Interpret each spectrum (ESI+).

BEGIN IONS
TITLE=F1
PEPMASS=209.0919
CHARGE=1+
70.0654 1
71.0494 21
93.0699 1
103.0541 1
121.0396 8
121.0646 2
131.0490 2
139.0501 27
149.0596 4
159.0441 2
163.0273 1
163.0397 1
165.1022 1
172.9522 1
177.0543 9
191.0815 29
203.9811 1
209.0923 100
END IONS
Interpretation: Ion C10H13N2O3+, likely [M+H]+ of C10H12N2O3; structure open. Eluted at 0.4 min.
Peak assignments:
70.0654 C4H8N+
71.0494 C4H7O+
121.0396 C6H5N2O+ (loss of C4H8O2)
121.0646 C8H9O+ (loss of C2H4N2O2)
131.0490 C9H7O+ (loss of CH6N2O2)
139.0501 C6H7N2O2+ (loss of C4H6O)
149.0596 C9H9O2+ (loss of CH4N2O)
163.0397 C9H7O3+ (loss of CH6N2)
165.1022 C9H13N2O+ (loss of CO2)
191.0815 C10H11N2O2+ (loss of H2O)
209.0923 precursor
Chance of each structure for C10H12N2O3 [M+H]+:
2-(butanoylamino)pyridine-3-carboxylic acid, CCCC(=O)Nc1ncccc1C(=O)O 0.45
2-(2-methylpropanoylamino)pyridine-3-carboxylic acid, CC(C)C(=O)Nc1ncccc1C(=O)O 0.17
not listed 0.38

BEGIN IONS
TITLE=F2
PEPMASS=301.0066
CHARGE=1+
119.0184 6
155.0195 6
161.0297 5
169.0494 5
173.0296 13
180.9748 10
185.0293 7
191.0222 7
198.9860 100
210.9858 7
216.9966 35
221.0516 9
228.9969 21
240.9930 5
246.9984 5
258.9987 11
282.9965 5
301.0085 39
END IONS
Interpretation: Unassigned. Eluted at 0.4 min.

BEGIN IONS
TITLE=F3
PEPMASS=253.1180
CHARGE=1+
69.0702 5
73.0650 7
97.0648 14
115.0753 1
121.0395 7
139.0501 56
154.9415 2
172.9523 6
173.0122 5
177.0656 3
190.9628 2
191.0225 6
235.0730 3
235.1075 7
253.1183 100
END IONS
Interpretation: Ion C12H17N2O4+, likely [M+H]+ of C12H16N2O4; structure open. Eluted at 0.5 min.
Peak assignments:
69.0702 C5H9+
73.0650 C4H9O+
97.0648 C6H9O+
121.0395 C6H5N2O+
139.0501 C6H7N2O2+
177.0656 C9H9N2O2+ (loss of C3H8O2)
235.1075 C12H15N2O3+ (loss of H2O)
253.1183 precursor

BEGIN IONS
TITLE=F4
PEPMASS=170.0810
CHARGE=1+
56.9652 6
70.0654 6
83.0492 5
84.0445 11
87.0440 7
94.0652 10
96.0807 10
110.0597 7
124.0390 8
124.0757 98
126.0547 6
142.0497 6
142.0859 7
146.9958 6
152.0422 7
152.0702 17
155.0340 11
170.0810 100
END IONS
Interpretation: The ion is C8H12NO3+. Eluted at 0.5 min.
Peak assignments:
70.0654 C4H8N+
83.0492 C5H7O+ (loss of C3H5NO2)
84.0445 C4H6NO+ (loss of C4H6O2)
87.0440 C4H7O2+ (loss of C4H5NO)
94.0652 C6H8N+ (loss of C2H4O3)
96.0807 C6H10N+ (loss of C2H2O3)
110.0597 C6H8NO+ (loss of C2H4O2)
124.0390 C6H6NO2+ (loss of C2H6O)
124.0757 C7H10NO+ (loss of CH2O2)
126.0547 C6H8NO2+ (loss of C2H4O)
142.0497 C6H8NO3+ (loss of C2H4)
142.0859 C7H12NO2+ (loss of CO)
152.0702 C8H10NO2+ (loss of H2O)
170.0810 precursor

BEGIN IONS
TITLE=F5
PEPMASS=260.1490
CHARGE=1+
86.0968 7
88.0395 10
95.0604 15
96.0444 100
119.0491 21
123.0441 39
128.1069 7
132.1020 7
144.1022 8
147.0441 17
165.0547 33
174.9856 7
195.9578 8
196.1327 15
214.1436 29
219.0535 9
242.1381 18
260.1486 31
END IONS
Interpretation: The ion is C12H22NO5+. Likely class: Carboxylic acids and derivatives. Eluted at 0.5 min.
Peak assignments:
86.0968 C5H12N+
88.0395 C3H6NO2+
96.0444 C5H6NO+
119.0491 C8H7O+
123.0441 C7H7O2+
128.1069 C7H14NO+
132.1020 C6H14NO2+
144.1022 C7H14NO2+
147.0441 C9H7O2+
165.0547 C9H9O3+ (loss of C3H13NO2)
196.1327 C11H18NO2+ (loss of CH2O2 + H2O)
214.1436 C11H20NO3+ (loss of CH2O2)
242.1381 C12H20NO4+ (loss of H2O)
260.1486 precursor

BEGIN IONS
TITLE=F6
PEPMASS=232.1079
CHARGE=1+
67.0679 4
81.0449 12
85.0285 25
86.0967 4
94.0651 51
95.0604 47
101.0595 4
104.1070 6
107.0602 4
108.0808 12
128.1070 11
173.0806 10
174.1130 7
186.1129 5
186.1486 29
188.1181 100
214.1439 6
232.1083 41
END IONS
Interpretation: The ion is C12H14N3O2+. Eluted at 0.6 min.
Peak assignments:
81.0449 C4H5N2+
85.0285 C4H5O2+
94.0651 C6H8N+
95.0604 C5H7N2+
101.0595 C5H9O2+
108.0808 C7H10N+
188.1181 C11H14N3+ (loss of CO2)
232.1083 precursor

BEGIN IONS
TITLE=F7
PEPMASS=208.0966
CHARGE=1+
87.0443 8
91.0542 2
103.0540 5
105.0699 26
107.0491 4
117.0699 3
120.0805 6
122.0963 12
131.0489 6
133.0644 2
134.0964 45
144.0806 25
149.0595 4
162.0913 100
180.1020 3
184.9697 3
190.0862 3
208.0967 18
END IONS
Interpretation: Level 3: related to the [M+H]+ ion of a known compound, CC(O)CNC(Cc1ccccc1)C(=O)O, with -CH4 (-16.0313 Da). Ion C11H14NO3+, neutral C11H13NO3. The link is tentative. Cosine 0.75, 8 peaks. Eluted at 0.6 min.
Peak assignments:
91.0542 C7H7+
103.0540 C8H7+
105.0699 C8H9+
107.0491 C7H7O+
120.0805 C8H10N+ (loss of C3H4O3)
131.0489 C9H7O+ (loss of C2H7NO2)
144.0806 C10H10N+ (loss of CH2O2 + H2O)
149.0595 C9H9O2+ (loss of C2H5NO)
162.0913 C10H12NO+ (loss of CH2O2)
190.0862 C11H12NO2+ (loss of H2O)
208.0967 precursor

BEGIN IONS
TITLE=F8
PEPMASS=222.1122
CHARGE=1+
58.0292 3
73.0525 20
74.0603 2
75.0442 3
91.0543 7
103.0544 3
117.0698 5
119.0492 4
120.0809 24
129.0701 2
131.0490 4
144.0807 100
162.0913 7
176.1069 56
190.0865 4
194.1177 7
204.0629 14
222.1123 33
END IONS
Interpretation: The ion is C12H16NO3+. Likely class: Carboxylic acids and derivatives. Eluted at 0.7 min.
Peak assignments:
91.0543 C7H7+
117.0698 C9H9+
120.0809 C8H10N+
131.0490 C9H7O+ (loss of C3H9NO2)
144.0807 C10H10N+ (loss of C2H6O3)
162.0913 C10H12NO+ (loss of C2H4O2)
176.1069 C11H14NO+ (loss of CH2O2)
194.1177 C11H16NO2+ (loss of CO)
222.1123 precursor
Chance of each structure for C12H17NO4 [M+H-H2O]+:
CC(NC(Cc1ccccc1)C(=O)O)C(O)O 0.18
not listed 0.82

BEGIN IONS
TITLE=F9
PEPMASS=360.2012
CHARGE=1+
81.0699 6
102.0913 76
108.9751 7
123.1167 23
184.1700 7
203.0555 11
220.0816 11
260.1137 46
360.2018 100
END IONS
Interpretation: Formula only (level 4): ion C17H30NO7+; adduct uncertain. Eluted at 0.8 min.
Peak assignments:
81.0699 C6H9+
123.1167 C9H15+
184.1700 C11H22NO+
203.0555 C8H11O6+
220.0816 C8H14NO6+
260.1137 C11H18NO6+
360.2018 precursor

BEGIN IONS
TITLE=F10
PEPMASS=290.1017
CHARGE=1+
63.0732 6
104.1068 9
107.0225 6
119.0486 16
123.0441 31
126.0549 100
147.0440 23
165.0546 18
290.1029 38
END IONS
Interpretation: Ion C15H16NO5+, likely [M+H]+ of C15H15NO5; structure open. Eluted at 0.8 min.
Peak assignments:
119.0486 C8H7O+
123.0441 C7H7O2+
126.0549 C6H8NO2+
147.0440 C9H7O2+
165.0546 C9H9O3+
290.1029 precursor
Chance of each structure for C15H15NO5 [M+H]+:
Cc1c(O)c(=O)ccn1C(Cc1ccc(O)cc1)C(=O)O 0.30
Cc1cc(O)cc(=O)n1C(Cc1ccc(O)cc1)C(=O)O (in silico) 0.08
not listed 0.62

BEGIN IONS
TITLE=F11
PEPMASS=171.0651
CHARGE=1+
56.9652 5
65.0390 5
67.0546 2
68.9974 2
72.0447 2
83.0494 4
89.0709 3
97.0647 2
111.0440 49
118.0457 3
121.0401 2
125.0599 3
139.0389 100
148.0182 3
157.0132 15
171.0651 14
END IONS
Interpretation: Level 3: related to the [M+H]+ ion of 2,6-Dimethoxy-4-methylphenol, COc1cc(C)cc(OC)c1O, with +O -CH2 (+1.9793 Da). Likely C8H10O4, observed as [M+H]+. The formula is firmer than the structure. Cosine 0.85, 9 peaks. Eluted at 0.8 min.
Peak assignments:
65.0390 C5H5+
67.0546 C5H7+
83.0494 C5H7O+ (loss of C3H4O3)
111.0440 C6H7O2+ (loss of C2H4O2)
139.0389 C7H7O3+ (loss of CH4O)
171.0651 precursor

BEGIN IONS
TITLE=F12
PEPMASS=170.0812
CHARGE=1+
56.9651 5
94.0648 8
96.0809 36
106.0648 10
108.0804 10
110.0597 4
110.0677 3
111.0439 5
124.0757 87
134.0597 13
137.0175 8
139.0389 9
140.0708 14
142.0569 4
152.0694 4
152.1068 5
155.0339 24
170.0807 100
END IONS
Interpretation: Ion C8H12NO3+, likely [M+H]+ of C8H11NO3; structure open. Eluted at 0.9 min.
Peak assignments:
94.0648 C6H8N+ (loss of C2H4O3)
96.0809 C6H10N+ (loss of C2H2O3)
106.0648 C7H8N+ (loss of CH2O2 + H2O)
108.0804 C7H10N+ (loss of CH2O3)
110.0597 C6H8NO+ (loss of C2H4O2)
111.0439 C6H7O2+ (loss of C2H5NO)
124.0757 C7H10NO+ (loss of CH2O2)
134.0597 C8H8NO+ (loss of 2 H2O)
139.0389 C7H7O3+ (loss of CH5N)
140.0708 C7H10NO2+ (loss of CH2O)
170.0807 precursor

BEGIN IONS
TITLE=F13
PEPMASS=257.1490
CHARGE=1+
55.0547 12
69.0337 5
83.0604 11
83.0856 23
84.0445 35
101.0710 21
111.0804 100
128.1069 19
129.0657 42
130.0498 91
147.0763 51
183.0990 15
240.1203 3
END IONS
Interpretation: The ion is C12H21N2O4+. Likely class: Carboxylic acids and derivatives. Eluted at 1.3 min.
Peak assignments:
55.0547 C4H7+
69.0337 C4H5O+
83.0604 C4H7N2+
83.0856 C6H11+
84.0445 C4H6NO+
101.0710 C4H9N2O+
111.0804 C7H11O+
128.1069 C7H14NO+
129.0657 C5H9N2O2+
130.0498 C5H8NO3+
147.0763 C5H11N2O3+

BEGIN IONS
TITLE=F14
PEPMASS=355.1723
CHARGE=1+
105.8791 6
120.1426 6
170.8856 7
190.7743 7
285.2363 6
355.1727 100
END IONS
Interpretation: No annotation. Eluted at 1.5 min.

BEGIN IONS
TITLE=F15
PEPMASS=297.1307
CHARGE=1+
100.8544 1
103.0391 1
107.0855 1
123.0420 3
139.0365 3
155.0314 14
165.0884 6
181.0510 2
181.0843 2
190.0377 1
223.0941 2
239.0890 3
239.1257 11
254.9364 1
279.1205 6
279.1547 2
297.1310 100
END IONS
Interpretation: Ion C13H22NaO6+, likely [M+Na]+ of C13H22O6; structure open. Eluted at 2.1 min.
Peak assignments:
103.0391 C4H7O3+
107.0855 C8H11+
123.0420 C5H8NaO2+
139.0365 C5H8NaO3+
155.0314 C5H8NaO4+
165.0884 C8H14NaO2+
181.0843 C8H14NaO3+
223.0941 C10H16NaO4+ (loss of C3H6O2)
239.0890 C10H16NaO5+ (loss of C3H6O)
239.1257 C11H20NaO4+ (loss of C2H2O2)
279.1205 C13H20NaO5+ (loss of H2O)
297.1310 precursor

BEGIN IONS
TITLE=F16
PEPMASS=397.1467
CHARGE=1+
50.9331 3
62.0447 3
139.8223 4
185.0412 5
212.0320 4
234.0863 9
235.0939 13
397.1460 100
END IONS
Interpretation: Ion C17H26NaO9+, likely [M+Na]+ of C17H26O9; structure open. Likely class: Organooxygen compounds. Eluted at 2.2 min.
Peak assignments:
185.0412 C6H10NaO5+
212.0320 C9H8O6+•
234.0863 C11H15NaO4+•
235.0939 C11H16NaO4+
397.1460 precursor
Chance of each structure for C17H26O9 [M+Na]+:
Dihydrosyringin, COc1cc(CCCO)cc(OC)c1OC1OC(CO)C(O)C(O)C1O 0.53
not listed 0.47

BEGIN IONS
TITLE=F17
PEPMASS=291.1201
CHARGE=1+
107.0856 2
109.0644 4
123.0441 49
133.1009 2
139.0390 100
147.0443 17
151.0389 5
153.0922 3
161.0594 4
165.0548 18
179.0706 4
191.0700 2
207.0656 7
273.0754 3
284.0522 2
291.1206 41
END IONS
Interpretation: The ion is C14H20NaO5+. This ion alone may not settle the call. Eluted at 2.2 min.
Peak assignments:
123.0441 C7H7O2+
139.0390 C7H7O3+
147.0443 C9H7O2+
151.0389 C8H7O3+
165.0548 C9H9O3+
207.0656 C11H11O4+ (loss of C3H9NaO)
291.1206 precursor

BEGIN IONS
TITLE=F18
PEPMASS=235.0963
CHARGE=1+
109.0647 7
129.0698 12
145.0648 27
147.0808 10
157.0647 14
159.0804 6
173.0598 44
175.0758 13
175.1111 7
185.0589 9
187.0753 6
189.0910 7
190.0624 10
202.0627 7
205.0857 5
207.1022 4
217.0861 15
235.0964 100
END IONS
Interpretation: The ion is C13H15O4+. Eluted at 2.3 min.
Peak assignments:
109.0647 C7H9O+
129.0698 C10H9+
145.0648 C10H9O+ (loss of C3H6O3)
147.0808 C10H11O+ (loss of C3H4O3)
157.0647 C11H9O+ (loss of C2H6O3)
159.0804 C11H11O+ (loss of C2H4O3)
173.0598 C11H9O2+ (loss of C2H6O2)
175.0758 C11H11O2+ (loss of C2H4O2)
185.0589 C12H9O2+ (loss of CH6O2)
187.0753 C12H11O2+ (loss of CH4O2)
189.0910 C12H13O2+ (loss of CH2O2)
190.0624 C11H10O3+•
202.0627 C12H10O3+•
205.0857 C12H13O3+ (loss of CH2O)
207.1022 C12H15O3+ (loss of CO)
217.0861 C13H13O3+ (loss of H2O)
235.0964 precursor

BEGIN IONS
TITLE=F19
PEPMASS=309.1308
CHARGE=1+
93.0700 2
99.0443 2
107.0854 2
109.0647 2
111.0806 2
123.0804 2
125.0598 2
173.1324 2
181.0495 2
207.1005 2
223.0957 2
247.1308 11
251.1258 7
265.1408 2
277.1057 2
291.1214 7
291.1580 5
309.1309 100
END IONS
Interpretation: Ion C14H22NaO6+, likely [M+Na]+ of C14H22O6; structure open. Eluted at 2.4 min.
Peak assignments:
93.0700 C7H9+
99.0443 C5H7O2+
107.0854 C8H11+
109.0647 C7H9O+
111.0806 C7H11O+
123.0804 C8H11O+
125.0598 C7H9O2+
173.1324 C13H17+
181.0495 C9H9O4+
223.0957 C12H15O4+ (loss of C2H7NaO2)
247.1308 C13H20NaO3+ (loss of CH2O3)
251.1258 C12H20NaO4+ (loss of C2H2O2)
265.1408 C13H22NaO4+ (loss of CO2)
277.1057 C13H18NaO5+ (loss of CH4O)
291.1214 C14H20NaO5+ (loss of H2O)
309.1309 precursor

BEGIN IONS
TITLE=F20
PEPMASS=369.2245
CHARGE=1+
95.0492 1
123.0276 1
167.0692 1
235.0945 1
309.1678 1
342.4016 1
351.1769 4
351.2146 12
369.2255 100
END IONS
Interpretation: Ion C18H34NaO6+, likely [M+Na]+ of C18H34O6; structure open. Eluted at 2.4 min.
Peak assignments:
95.0492 C6H7O+
309.1678 C15H26NaO5+ (loss of C3H8O)
351.2146 C18H32NaO5+ (loss of H2O)
369.2255 precursor
Chance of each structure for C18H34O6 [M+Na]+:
Phloionic acid, O=C(O)CCCCCCCC(O)C(O)CCCCCCCC(=O)O 0.14
13-(2,3-dihydroxycyclopentyl)-6,7-dihydroxytridecanoic acid, O=C(O)CCCCC(O)C(O)CCCCCCC1CCC(O)C1O 0.03
not listed 0.83

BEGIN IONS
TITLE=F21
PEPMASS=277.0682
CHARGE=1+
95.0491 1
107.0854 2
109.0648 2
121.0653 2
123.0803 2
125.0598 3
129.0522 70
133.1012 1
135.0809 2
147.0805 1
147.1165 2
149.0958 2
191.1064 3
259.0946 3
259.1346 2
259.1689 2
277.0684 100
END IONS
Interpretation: Ion C12H14NaO6+, likely [M+Na]+ of C12H14O6; structure open. Likely class: Benzene and substituted derivatives. Eluted at 2.5 min.
Peak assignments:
125.0598 C7H9O2+
129.0522 C4H10NaO3+
277.0684 precursor

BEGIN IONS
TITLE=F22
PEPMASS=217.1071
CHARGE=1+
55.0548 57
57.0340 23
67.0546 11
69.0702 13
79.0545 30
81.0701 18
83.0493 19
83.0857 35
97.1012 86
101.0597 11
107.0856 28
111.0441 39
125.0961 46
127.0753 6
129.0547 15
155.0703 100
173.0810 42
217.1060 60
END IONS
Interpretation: Tentative composition C10H17O5+. Eluted at 2.5 min.
Peak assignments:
55.0548 C4H7+
57.0340 C3H5O+
67.0546 C5H7+
69.0702 C5H9+
79.0545 C6H7+
81.0701 C6H9+
83.0493 C5H7O+
83.0857 C6H11+
97.1012 C7H13+
101.0597 C5H9O2+
107.0856 C8H11+
111.0441 C6H7O2+
125.0961 C8H13O+ (loss of C2H4O4)
127.0753 C7H11O2+ (loss of C3H6O3)
129.0547 C6H9O3+ (loss of C4H8O2)
155.0703 C8H11O3+ (loss of C2H6O2)
173.0810 C8H13O4+ (loss of C2H4O)
217.1060 precursor
Chance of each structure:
Lactone G (AA-DEG), O=C1CCCCC(=O)OCCOCCO1 as [M+H]+ 0.09
bis(2-hydroxyethyl) hexanedioate, O=C(CCCCC(=O)OCCO)OCCO as [M+H-H2O]+ 0.04
not listed 0.87

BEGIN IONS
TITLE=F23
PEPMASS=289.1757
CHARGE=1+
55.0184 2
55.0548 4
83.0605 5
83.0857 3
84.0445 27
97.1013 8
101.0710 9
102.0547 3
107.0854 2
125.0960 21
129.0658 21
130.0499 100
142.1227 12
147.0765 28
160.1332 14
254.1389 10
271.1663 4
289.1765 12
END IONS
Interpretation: Ion C13H25N2O5+, likely [M+H]+ of C13H24N2O5; structure open. Likely class: Carboxylic acids and derivatives. Eluted at 2.6 min.
Peak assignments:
55.0548 C4H7+
83.0605 C4H7N2+
84.0445 C4H6NO+
97.1013 C7H13+
101.0710 C4H9N2O+
125.0960 C8H13O+
129.0658 C5H9N2O2+
130.0499 C5H8NO3+
142.1227 C8H16NO+
147.0765 C5H11N2O3+
160.1332 C8H18NO2+
254.1389 C13H20NO4+ (loss of H2O + NH3)
271.1663 C13H23N2O4+ (loss of H2O)
289.1765 precursor
Chance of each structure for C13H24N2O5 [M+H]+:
5-amino-2-(3-hydroxyoctanoylamino)-5-oxopentanoic acid, CCCCCC(O)CC(=O)NC(CCC(N)=O)C(=O)O (in silico) 0.20
not listed 0.80

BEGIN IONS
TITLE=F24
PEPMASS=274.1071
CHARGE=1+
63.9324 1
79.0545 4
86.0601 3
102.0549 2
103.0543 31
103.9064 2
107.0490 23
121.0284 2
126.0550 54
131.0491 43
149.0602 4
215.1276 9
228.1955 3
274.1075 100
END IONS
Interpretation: The ion is C15H16NO4+. Eluted at 2.6 min.
Peak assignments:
79.0545 C6H7+
86.0601 C4H8NO+
102.0549 C4H8NO2+
103.0543 C8H7+
107.0490 C7H7O+
126.0550 C6H8NO2+
131.0491 C9H7O+
149.0602 C9H9O2+
274.1075 precursor
Chance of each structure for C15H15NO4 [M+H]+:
Cc1cc(O)cc(=O)n1C(Cc1ccccc1)C(=O)O 0.18
Cc1c(O)c(=O)ccn1C(Cc1ccccc1)C(=O)O 0.16
not listed 0.66

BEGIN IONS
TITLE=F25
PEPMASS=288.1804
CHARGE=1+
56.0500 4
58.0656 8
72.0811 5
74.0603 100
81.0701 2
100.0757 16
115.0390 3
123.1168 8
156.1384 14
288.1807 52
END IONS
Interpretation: Ion C14H26NO5+, likely [M+H]+ of C14H25NO5; structure open. Eluted at 2.6 min.
Peak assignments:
58.0656 C3H8N+
72.0811 C4H10N+
74.0603 C3H8NO+
100.0757 C5H10NO+
123.1168 C9H15+
156.1384 C9H18NO+
288.1807 precursor
Chance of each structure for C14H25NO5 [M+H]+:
COC(=O)CCC(=O)OC1CC(C)(C)N(O)C(C)(C)C1 0.16
CC1(C)CC(OC(=O)CCCC(=O)O)CC(C)(C)N1O (in silico) 0.11
CC(CC(=O)O)C(=O)OC1CC(C)(C)N(O)C(C)(C)C1 0.04
not listed 0.69

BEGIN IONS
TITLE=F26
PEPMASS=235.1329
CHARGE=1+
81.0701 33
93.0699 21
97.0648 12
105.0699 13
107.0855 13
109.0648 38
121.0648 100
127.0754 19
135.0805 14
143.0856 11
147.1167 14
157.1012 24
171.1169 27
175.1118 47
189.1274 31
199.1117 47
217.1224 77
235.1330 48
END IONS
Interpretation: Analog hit: Rupestonic acid | C=C(C(=O)O)C1CCC(C)C2CC(=O)C(C)=C2C1 | [M+H]+ | delta -14.0157 | -CH2. Formula C14H18O3, [M+H]+. Treat the relationship as a lead only. Eluted at 2.7 min.
Peak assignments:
81.0701 C6H9+
93.0699 C7H9+
97.0648 C6H9O+
105.0699 C8H9+
107.0855 C8H11+
109.0648 C7H9O+
121.0648 C8H9O+
135.0805 C9H11O+
143.0856 C11H11+ (loss of C3H8O3)
147.1167 C11H15+ (loss of C3H4O3)
157.1012 C12H13+ (loss of C2H6O3)
171.1169 C13H15+ (loss of CH2O2 + H2O)
175.1118 C12H15O+ (loss of C2H4O2)
189.1274 C13H17O+ (loss of CH2O2)
199.1117 C14H15O+ (loss of 2 H2O)
217.1224 C14H17O2+ (loss of H2O)
235.1330 precursor

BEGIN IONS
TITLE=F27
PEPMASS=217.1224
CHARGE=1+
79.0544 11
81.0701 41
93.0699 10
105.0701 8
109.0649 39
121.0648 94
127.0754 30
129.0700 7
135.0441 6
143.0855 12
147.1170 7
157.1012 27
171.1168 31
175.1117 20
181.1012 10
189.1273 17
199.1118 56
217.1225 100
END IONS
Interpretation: The ion is C14H17O2+. Possibly an in-source product of F26. Eluted at 2.7 min.
Peak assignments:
79.0544 C6H7+
81.0701 C6H9+
93.0699 C7H9+
105.0701 C8H9+
109.0649 C7H9O+
121.0648 C8H9O+ (loss of C6H8O)
127.0754 C7H11O2+ (loss of C7H6)
129.0700 C10H9+ (loss of C4H8O2)
135.0441 C8H7O2+ (loss of C6H10)
143.0855 C11H11+ (loss of C3H6O2)
147.1170 C11H15+ (loss of C3H2O2)
157.1012 C12H13+ (loss of C2H4O2)
171.1168 C13H15+ (loss of CH2O2)
175.1117 C12H15O+ (loss of C2H2O)
181.1012 C14H13+ (loss of 2 H2O)
189.1273 C13H17O+ (loss of CO)
199.1118 C14H15O+ (loss of H2O)
217.1225 precursor

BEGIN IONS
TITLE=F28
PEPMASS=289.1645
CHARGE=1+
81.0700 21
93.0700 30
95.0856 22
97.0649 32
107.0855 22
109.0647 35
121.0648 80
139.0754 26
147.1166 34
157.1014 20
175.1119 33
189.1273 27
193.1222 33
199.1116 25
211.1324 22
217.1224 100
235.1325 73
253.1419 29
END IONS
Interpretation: Ion C14H25O6+, likely [M+H]+ of C14H24O6; structure open. Eluted at 2.7 min.
Peak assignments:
81.0700 C6H9+
93.0700 C7H9+
95.0856 C7H11+
97.0649 C6H9O+
107.0855 C8H11+
109.0647 C7H9O+
121.0648 C8H9O+
139.0754 C8H11O2+
147.1166 C11H15+
157.1014 C12H13+
175.1119 C12H15O+
189.1273 C13H17O+
193.1222 C12H17O2+ (loss of C2H8O4)
199.1116 C14H15O+ (loss of H10O5)
211.1324 C12H19O3+ (loss of C2H6O3)
217.1224 C14H17O2+ (loss of H8O4)
235.1325 C14H19O3+ (loss of 3 H2O)
Chance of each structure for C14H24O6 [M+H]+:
3,10-dihydroxy-4,9-dimethyldodec-6-enedioic acid, CC(CC=CCC(C)C(O)CC(=O)O)C(O)CC(=O)O 0.30
not listed 0.70

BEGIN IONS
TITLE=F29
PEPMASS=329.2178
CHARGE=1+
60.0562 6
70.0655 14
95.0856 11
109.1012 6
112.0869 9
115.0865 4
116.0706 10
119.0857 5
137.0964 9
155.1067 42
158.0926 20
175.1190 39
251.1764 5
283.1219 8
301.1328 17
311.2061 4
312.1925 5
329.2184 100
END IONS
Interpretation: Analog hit: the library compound | CCCC=CC(=O)NC(CCCNC(=N)N)C(=O)O | [M+H]+ | delta +58.0419 | +C3H6O. Formula C15H28N4O4, [M+H]+. The scaffold is a hypothesis. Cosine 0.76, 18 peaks. Eluted at 2.7 min.
Peak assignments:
70.0655 C4H8N+
112.0869 C5H10N3+
115.0865 C5H11N2O+
116.0706 C5H10NO2+
137.0964 C9H13O+
155.1067 C9H15O2+
158.0926 C6H12N3O2+
175.1190 C6H15N4O2+
312.1925 C15H26N3O4+ (loss of NH3)
329.2184 precursor

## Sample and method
Sample origin: Homo sapiens
MS platform: Q Exactive
Preparation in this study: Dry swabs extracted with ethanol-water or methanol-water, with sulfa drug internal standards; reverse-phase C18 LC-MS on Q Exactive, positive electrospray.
Time: day 9
Method: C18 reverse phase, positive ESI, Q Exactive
Clinical group: Staphylococcus aureus device infection
Extract: ethanol-water (1:1)
Material: skin swab
Treatment: bacteriophage therapy with antibiotics
Title: Bacteriophage
MassIVE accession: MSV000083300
